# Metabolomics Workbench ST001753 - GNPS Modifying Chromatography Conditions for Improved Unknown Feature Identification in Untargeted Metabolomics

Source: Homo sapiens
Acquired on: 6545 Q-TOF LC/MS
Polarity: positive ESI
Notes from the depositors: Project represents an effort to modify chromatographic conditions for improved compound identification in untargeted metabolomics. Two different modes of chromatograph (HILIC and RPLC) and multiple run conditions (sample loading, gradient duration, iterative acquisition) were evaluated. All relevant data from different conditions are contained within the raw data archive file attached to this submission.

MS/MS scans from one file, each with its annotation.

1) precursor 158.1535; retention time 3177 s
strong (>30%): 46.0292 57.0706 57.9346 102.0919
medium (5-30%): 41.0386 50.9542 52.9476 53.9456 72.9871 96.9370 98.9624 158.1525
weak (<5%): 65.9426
Ion C9H20NO+, likely [M+H]+ of C9H19NO; structure open. Confidence 0.97.
Chance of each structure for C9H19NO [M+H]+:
- N,N-dibutylformamide, CCCCN(C=O)CCCC 17%
- N,N-bis(2-methylpropyl)formamide, CC(C)CN(C=O)CC(C)C 6%
- not listed 77%
Annotated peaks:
- 158.1525 = precursor
- 102.0919 = C5H12NO+ loss of C4H8
- 57.0706 = C4H9+
- 46.0292 = CH4NO+
- 41.0386 = C3H5+

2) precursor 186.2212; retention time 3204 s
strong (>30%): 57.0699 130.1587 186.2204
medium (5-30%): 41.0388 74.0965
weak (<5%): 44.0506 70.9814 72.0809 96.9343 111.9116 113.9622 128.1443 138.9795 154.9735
Composition C12H28N+; not identified further. Class: Organonitrogen compounds. Confidence 1.00.
Annotated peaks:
- 186.2204 = precursor
- 130.1587 = C8H20N+ loss of C4H8
- 74.0965 = C4H12N+
- 72.0809 = C4H10N+
- 57.0699 = C4H9+
- 41.0388 = C3H5+

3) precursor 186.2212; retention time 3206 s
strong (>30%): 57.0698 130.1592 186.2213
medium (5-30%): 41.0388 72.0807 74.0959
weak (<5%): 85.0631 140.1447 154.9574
Composition C12H28N+; not identified further. Class: Organonitrogen compounds. Confidence 1.00.
Annotated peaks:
- 186.2213 = precursor
- 130.1592 = C8H20N+ loss of C4H8
- 74.0959 = C4H12N+
- 72.0807 = C4H10N+
- 57.0698 = C4H9+
- 41.0388 = C3H5+

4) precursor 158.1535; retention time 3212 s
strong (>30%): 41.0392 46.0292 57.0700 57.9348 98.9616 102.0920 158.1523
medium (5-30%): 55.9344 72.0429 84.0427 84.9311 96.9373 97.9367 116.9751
Ion C9H20NO+, likely [M+H]+ of C9H19NO; structure open. Confidence 0.95.
Chance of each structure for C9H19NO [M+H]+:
- N,N-dibutylformamide, CCCCN(C=O)CCCC 17%
- N,N-bis(2-methylpropyl)formamide, CC(C)CN(C=O)CC(C)C 6%
- not listed 77%
Annotated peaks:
- 158.1523 = precursor
- 102.0920 = C5H12NO+ loss of C4H8
- 57.0700 = C4H9+
- 46.0292 = CH4NO+
- 41.0392 = C3H5+

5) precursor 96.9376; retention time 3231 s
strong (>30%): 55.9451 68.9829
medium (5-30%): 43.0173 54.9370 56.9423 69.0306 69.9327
Not annotated.

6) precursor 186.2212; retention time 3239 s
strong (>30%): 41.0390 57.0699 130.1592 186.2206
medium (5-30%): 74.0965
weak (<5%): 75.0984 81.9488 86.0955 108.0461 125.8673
Composition C12H28N+; not identified further. Confidence 1.00.
Annotated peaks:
- 186.2206 = precursor
- 130.1592 = C8H20N+ loss of C4H8
- 86.0955 = C5H12N+
- 74.0965 = C4H12N+
- 57.0699 = C4H9+
- 41.0390 = C3H5+

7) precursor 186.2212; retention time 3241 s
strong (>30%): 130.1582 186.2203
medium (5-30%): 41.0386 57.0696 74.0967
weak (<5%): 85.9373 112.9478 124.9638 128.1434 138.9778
Composition C12H28N+; not identified further. Class: Organonitrogen compounds. Confidence 1.00.
Annotated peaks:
- 186.2203 = precursor
- 130.1582 = C8H20N+ loss of C4H8
- 128.1434 = C8H18N+ loss of C4H10
- 74.0967 = C4H12N+
- 57.0696 = C4H9+
- 41.0386 = C3H5+

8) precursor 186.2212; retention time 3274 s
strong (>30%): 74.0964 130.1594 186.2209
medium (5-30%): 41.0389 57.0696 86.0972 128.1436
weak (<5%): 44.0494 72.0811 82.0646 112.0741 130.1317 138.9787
Composition C12H28N+; not identified further. Class: Organonitrogen compounds. Confidence 1.00.
Annotated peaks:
- 186.2209 = precursor
- 130.1594 = C8H20N+ loss of C4H8
- 128.1436 = C8H18N+ loss of C4H10
- 86.0972 = C5H12N+
- 74.0964 = C4H12N+
- 72.0811 = C4H10N+
- 57.0696 = C4H9+
- 44.0494 = C2H6N+
- 41.0389 = C3H5+

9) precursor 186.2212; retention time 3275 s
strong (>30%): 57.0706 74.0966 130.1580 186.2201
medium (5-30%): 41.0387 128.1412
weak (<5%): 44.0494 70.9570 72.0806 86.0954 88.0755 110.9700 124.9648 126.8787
Composition C12H28N+; not identified further. Class: Organonitrogen compounds. Confidence 1.00.
Annotated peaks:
- 186.2201 = precursor
- 130.1580 = C8H20N+ loss of C4H8
- 86.0954 = C5H12N+
- 74.0966 = C4H12N+
- 72.0806 = C4H10N+
- 57.0706 = C4H9+
- 44.0494 = C2H6N+
- 41.0387 = C3H5+

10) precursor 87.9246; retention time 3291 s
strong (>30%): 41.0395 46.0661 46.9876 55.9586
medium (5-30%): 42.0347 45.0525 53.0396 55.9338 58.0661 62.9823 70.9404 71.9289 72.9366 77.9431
No confident match or formula.

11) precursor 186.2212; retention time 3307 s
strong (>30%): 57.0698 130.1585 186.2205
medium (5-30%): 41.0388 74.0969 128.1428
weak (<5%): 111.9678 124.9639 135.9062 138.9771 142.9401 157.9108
Composition C12H28N+; not identified further. Class: Organonitrogen compounds. Confidence 1.00.
Annotated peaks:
- 186.2205 = precursor
- 130.1585 = C8H20N+ loss of C4H8
- 128.1428 = C8H18N+ loss of C4H10
- 74.0969 = C4H12N+
- 57.0698 = C4H9+
- 41.0388 = C3H5+

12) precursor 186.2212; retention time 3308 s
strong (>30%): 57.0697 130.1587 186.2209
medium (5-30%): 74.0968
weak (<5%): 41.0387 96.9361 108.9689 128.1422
Composition C12H28N+; not identified further. Class: Organonitrogen compounds. Confidence 1.00.
Annotated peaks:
- 186.2209 = precursor
- 130.1587 = C8H20N+ loss of C4H8
- 128.1422 = C8H18N+ loss of C4H10
- 74.0968 = C4H12N+
- 57.0697 = C4H9+
- 41.0387 = C3H5+

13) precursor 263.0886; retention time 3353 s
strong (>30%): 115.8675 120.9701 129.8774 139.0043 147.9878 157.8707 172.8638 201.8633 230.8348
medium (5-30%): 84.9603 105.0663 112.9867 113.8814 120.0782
Unassigned.

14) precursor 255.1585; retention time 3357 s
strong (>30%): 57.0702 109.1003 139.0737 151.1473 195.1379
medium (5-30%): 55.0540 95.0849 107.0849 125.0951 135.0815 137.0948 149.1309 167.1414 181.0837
Composition C14H23O4+; not identified further. Confidence 0.99.
Annotated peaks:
- 195.1379 = C12H19O2+ loss of C2H4O2
- 151.1473 = C11H19+
- 137.0948 = C9H13O+
- 125.0951 = C8H13O+
- 109.1003 = C8H13+
- 107.0849 = C8H11+
- 95.0849 = C7H11+
- 57.0702 = C4H9+
- 55.0540 = C4H7+

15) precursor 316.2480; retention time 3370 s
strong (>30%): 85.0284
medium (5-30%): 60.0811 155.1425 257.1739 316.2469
Lipid CAR 10:0 (C17H33NO4, [M+H]+), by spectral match. Class: acylcarnitine.
Annotated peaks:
- 316.2469 = precursor
- 257.1739 = C14H25O4+ loss of C3H9N
- 155.1425 = C10H19O+
- 85.0284 = C4H5O2+
- 60.0811 = C3H10N+

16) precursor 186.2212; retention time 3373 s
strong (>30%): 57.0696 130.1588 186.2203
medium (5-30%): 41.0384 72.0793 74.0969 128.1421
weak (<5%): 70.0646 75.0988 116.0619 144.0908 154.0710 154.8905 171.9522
Composition C12H28N+; not identified further. Class: Organonitrogen compounds. Confidence 1.00.
Annotated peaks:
- 186.2203 = precursor
- 130.1588 = C8H20N+ loss of C4H8
- 128.1421 = C8H18N+ loss of C4H10
- 74.0969 = C4H12N+
- 57.0696 = C4H9+
- 41.0384 = C3H5+

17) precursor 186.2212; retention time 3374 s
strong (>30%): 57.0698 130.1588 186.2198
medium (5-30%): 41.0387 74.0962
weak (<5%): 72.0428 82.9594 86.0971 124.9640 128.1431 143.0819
Composition C12H28N+; not identified further. Class: Organonitrogen compounds. Confidence 1.00.
Annotated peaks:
- 186.2198 = precursor
- 130.1588 = C8H20N+ loss of C4H8
- 128.1431 = C8H18N+ loss of C4H10
- 86.0971 = C5H12N+
- 74.0962 = C4H12N+
- 57.0698 = C4H9+
- 41.0387 = C3H5+

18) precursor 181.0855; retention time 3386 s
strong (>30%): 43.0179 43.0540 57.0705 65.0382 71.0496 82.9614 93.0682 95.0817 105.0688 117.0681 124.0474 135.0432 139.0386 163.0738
Composition C10H13O3+; not identified further. Confidence 0.99.
Chance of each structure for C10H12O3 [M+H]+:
- 1-(2,4-Dihydroxyphenyl)-1-butanone, CCCC(=O)c1ccc(O)cc1O 7%
- 2-[(E)-4-oxopent-2-enyl]-2,3-dihydropyran-6-one, CC(=O)C=CCC1CC=CC(=O)O1 6%
- 1-(3,4-Methylenedioxyphenyl)-propane-1-ol, CCC(O)c1ccc2c(c1)OCO2 4%
- not listed 83%
Annotated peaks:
- 139.0386 = C7H7O3+ loss of C3H6
- 135.0432 = C8H7O2+ loss of C2H6O
- 105.0688 = C8H9+ loss of C2H4O3
- 71.0496 = C4H7O+
- 65.0382 = C5H5+
- 57.0705 = C4H9+
- 43.0540 = C3H7+
- 43.0179 = C2H3O+

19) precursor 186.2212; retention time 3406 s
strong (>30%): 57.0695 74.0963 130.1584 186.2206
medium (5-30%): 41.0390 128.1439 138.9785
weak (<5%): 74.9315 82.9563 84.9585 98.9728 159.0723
Composition C12H28N+; not identified further. Class: Organonitrogen compounds. Confidence 1.00.
Annotated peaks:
- 186.2206 = precursor
- 130.1584 = C8H20N+ loss of C4H8
- 128.1439 = C8H18N+ loss of C4H10
- 74.0963 = C4H12N+
- 57.0695 = C4H9+
- 41.0390 = C3H5+

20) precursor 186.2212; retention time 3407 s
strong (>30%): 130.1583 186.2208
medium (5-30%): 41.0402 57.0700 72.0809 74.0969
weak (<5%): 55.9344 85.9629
Composition C12H28N+; not identified further. Confidence 1.00.
Annotated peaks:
- 186.2208 = precursor
- 130.1583 = C8H20N+ loss of C4H8
- 74.0969 = C4H12N+
- 72.0809 = C4H10N+
- 57.0700 = C4H9+

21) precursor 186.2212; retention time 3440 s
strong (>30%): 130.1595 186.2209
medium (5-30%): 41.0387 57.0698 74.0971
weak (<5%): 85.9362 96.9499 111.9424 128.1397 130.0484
Composition C12H28N+; not identified further. Confidence 1.00.
Annotated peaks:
- 186.2209 = precursor
- 130.1595 = C8H20N+ loss of C4H8
- 74.0971 = C4H12N+
- 57.0698 = C4H9+
- 41.0387 = C3H5+

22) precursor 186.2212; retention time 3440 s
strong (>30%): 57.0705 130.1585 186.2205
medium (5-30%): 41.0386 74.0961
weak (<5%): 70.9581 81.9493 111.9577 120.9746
Composition C12H28N+; not identified further. Class: Organonitrogen compounds. Confidence 1.00.
Annotated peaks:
- 186.2205 = precursor
- 130.1585 = C8H20N+ loss of C4H8
- 74.0961 = C4H12N+
- 57.0705 = C4H9+
- 41.0386 = C3H5+

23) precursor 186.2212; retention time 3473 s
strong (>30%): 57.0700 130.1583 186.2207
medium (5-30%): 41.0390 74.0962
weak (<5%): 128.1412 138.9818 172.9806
Composition C12H28N+; not identified further. Class: Organonitrogen compounds. Confidence 1.00.
Annotated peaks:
- 186.2207 = precursor
- 130.1583 = C8H20N+ loss of C4H8
- 74.0962 = C4H12N+
- 57.0700 = C4H9+
- 41.0390 = C3H5+

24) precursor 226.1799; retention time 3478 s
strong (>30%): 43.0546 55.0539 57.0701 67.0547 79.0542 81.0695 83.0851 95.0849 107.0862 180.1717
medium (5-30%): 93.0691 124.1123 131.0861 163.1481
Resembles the [M+H-H2O]+ spectrum of FA 13:1;O2 (m/z 227.1642); the precursor differs by +HN -O. (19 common, 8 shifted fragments) Ion formula C13H24NO2+. The scaffold is a hypothesis.
Annotated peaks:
- 163.1481 = C12H19+ loss of CH5NO2
- 124.1123 = C8H14N+
- 107.0862 = C8H11+
- 95.0849 = C7H11+
- 93.0691 = C7H9+
- 83.0851 = C6H11+
- 81.0695 = C6H9+
- 79.0542 = C6H7+
- 67.0547 = C5H7+
- 57.0701 = C4H9+
- 55.0539 = C4H7+

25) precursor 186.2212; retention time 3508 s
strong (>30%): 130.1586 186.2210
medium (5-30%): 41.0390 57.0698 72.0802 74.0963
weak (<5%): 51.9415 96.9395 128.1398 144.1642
Composition C12H28N+; not identified further. Confidence 1.00.
Annotated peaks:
- 186.2210 = precursor
- 130.1586 = C8H20N+ loss of C4H8
- 74.0963 = C4H12N+
- 72.0802 = C4H10N+
- 57.0698 = C4H9+
- 41.0390 = C3H5+

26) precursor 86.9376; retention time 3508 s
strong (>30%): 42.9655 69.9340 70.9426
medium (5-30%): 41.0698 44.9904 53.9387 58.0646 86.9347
No annotation.

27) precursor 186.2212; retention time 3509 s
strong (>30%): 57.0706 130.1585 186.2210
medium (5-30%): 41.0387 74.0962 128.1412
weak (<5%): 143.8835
Composition C12H28N+; not identified further. Class: Organonitrogen compounds. Confidence 1.00.
Annotated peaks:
- 186.2210 = precursor
- 130.1585 = C8H20N+ loss of C4H8
- 74.0962 = C4H12N+
- 57.0706 = C4H9+
- 41.0387 = C3H5+

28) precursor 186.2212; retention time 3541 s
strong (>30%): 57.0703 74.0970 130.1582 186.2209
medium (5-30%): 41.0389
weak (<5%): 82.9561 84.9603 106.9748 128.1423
Composition C12H28N+; not identified further. Class: Organonitrogen compounds. Confidence 1.00.
Annotated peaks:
- 186.2209 = precursor
- 130.1582 = C8H20N+ loss of C4H8
- 128.1423 = C8H18N+ loss of C4H10
- 74.0970 = C4H12N+
- 57.0703 = C4H9+
- 41.0389 = C3H5+

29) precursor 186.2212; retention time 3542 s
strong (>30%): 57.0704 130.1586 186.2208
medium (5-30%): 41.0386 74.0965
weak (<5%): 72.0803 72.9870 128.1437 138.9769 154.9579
Composition C12H28N+; not identified further. Class: Organonitrogen compounds. Confidence 1.00.
Annotated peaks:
- 186.2208 = precursor
- 130.1586 = C8H20N+ loss of C4H8
- 128.1437 = C8H18N+ loss of C4H10
- 74.0965 = C4H12N+
- 72.0803 = C4H10N+
- 57.0704 = C4H9+
- 41.0386 = C3H5+

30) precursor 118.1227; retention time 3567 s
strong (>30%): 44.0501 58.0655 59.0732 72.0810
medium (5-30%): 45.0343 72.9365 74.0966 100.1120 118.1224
Composition C6H16NO+; not identified further. Confidence 1.00.
Annotated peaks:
- 118.1224 = precursor
- 100.1120 = C6H14N+ loss of H2O
- 74.0966 = C4H12N+ loss of C2H4O
- 72.0810 = C4H10N+ loss of C2H6O
- 58.0655 = C3H8N+ loss of C3H8O
- 45.0343 = C2H5O+ loss of C4H11N
- 44.0501 = C2H6N+ loss of C4H10O
